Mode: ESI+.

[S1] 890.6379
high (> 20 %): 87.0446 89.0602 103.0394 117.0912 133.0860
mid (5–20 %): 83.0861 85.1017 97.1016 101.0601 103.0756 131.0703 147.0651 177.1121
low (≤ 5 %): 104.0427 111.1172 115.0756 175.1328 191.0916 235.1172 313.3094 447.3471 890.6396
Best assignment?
Likely formula C44H88O16 ([M+NH4]+, ion C44H92NO16+). Class: Carboxylic acids and derivatives. It comes off at 354 s.
Possible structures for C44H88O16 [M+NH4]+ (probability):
- 13% CCCCCCCCCCCCCCCCOCCOCCOCCOCCOCCOCCOCCOCCOCCOCCOCCOCCOCCOCC(=O)O (in silico)
- 87% none of these

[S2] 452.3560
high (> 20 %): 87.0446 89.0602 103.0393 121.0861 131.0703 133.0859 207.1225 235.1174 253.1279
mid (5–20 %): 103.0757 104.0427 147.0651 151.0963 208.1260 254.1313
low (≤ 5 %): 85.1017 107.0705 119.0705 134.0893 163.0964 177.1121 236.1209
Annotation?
Likely formula C23H46O7 ([M+NH4]+, ion C23H50NO7+). It comes off at 338 s.

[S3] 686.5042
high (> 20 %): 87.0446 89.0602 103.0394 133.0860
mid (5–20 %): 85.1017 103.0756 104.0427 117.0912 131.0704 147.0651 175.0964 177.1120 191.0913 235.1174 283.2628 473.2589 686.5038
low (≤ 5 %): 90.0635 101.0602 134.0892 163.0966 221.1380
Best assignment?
Likely formula C34H68O12 ([M+NH4]+, ion C34H72NO12+). It comes off at 342 s.
Possible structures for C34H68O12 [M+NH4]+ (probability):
- 11% CCCCCCCCCCCCCCOCCOCCOCCOCCOCCOCCOCCOCCOCCOCC(=O)O
- 7% CCCCCCCCCCOCCOCCOCCOCCOCCOCCOCCOCCOCCOCC(=O)OC(C)(C)C
- 5% CCCCCCCCCCCCCCOC(=O)COCCOCCOCCOCCOCCOCCOCCOCCOCCO (in silico)
- 77% none of these

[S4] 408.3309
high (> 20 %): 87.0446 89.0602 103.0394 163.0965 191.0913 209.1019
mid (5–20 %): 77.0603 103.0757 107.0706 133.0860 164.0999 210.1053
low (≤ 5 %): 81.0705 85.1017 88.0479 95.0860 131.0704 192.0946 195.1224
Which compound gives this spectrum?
Likely formula C21H42O6 ([M+NH4]+, ion C21H46NO6+). It comes off at 338 s.
Possible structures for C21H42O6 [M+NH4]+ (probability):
- 30% 2-[2-[2-(2-tridecoxyethoxy)ethoxy]ethoxy]acetic acid, CCCCCCCCCCCCCOCCOCCOCCOCC(=O)O
- 70% none of these

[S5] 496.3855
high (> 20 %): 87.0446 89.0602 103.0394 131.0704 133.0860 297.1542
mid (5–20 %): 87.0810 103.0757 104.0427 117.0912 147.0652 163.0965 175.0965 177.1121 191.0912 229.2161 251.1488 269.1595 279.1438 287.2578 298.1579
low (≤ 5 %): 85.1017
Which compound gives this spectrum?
Likely formula C25H50O8 ([M+NH4]+, ion C25H54NO8+). Class: Carboxylic acids and derivatives. It comes off at 337 s.
Possible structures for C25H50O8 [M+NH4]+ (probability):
- 7% CCCCCCCCCCCCCOCCOCCOCCOCCOCCOCC(=O)O
- 3% CCCCCCCCCCCCCOC(=O)COCCOCCOCCOCCOCCO (in silico)
- 90% none of these

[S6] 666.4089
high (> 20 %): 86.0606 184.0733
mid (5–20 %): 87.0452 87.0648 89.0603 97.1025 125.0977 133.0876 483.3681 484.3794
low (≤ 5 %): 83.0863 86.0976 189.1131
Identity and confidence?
PC 28:6, C36H60NO8P, [M+H]+; phosphatidylcholine by its class-specific fragments. Only the total of carbons and double bonds is known. It comes off at 468 s.

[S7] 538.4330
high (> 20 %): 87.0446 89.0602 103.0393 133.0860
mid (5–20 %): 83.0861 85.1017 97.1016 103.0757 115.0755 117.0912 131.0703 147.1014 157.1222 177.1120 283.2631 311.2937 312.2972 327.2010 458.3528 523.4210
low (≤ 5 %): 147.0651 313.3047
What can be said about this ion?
Likely formula C28H56O8 ([M+NH4]+, ion C28H60NO8+). It comes off at 358 s.
Possible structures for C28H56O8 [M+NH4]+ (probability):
- 27% CCCCCCCCCCCCCCCCOCCOCCOCCOCCOCCOCC(=O)O
- 73% none of these

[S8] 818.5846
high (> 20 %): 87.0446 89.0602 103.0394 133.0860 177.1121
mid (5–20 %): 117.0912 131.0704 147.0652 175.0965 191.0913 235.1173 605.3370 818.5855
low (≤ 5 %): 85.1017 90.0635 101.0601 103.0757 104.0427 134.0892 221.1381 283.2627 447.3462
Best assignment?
Likely formula C40H80O15 ([M+NH4]+, ion C40H84NO15+). Class: Carboxylic acids and derivatives. It comes off at 340 s.
Possible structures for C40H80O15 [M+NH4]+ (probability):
- 12% CCCCCCCCCCCCCCOCCOCCOCCOCCOCCOCCOCCOCCOCCOCCOCCOCCOCC(=O)O
- 88% none of these

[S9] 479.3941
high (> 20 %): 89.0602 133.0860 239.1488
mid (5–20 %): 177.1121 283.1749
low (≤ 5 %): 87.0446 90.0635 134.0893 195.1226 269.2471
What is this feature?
Likely formula C26H54O7 ([M+H]+, ion C26H55O7+). Class: Organooxygen compounds. It comes off at 345 s.
Possible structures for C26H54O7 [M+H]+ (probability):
- 29% 3,6,9,12,15,18-Hexaoxadotriacontan-1-ol, CCCCCCCCCCCCCCOCCOCCOCCOCCOCCOCCO
- 5% CCCCCCCCCCCCC(C)OCCOCCOCCOCCOCCOCCO (in silico)
- 66% none of these

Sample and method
Listed for the study as a whole: Homo sapiens, environmental samples
MS platform: Orbitrap (Q-Exactive)
Study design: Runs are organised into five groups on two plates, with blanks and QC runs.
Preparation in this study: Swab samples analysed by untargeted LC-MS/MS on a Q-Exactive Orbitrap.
Sample metadata: material: swab
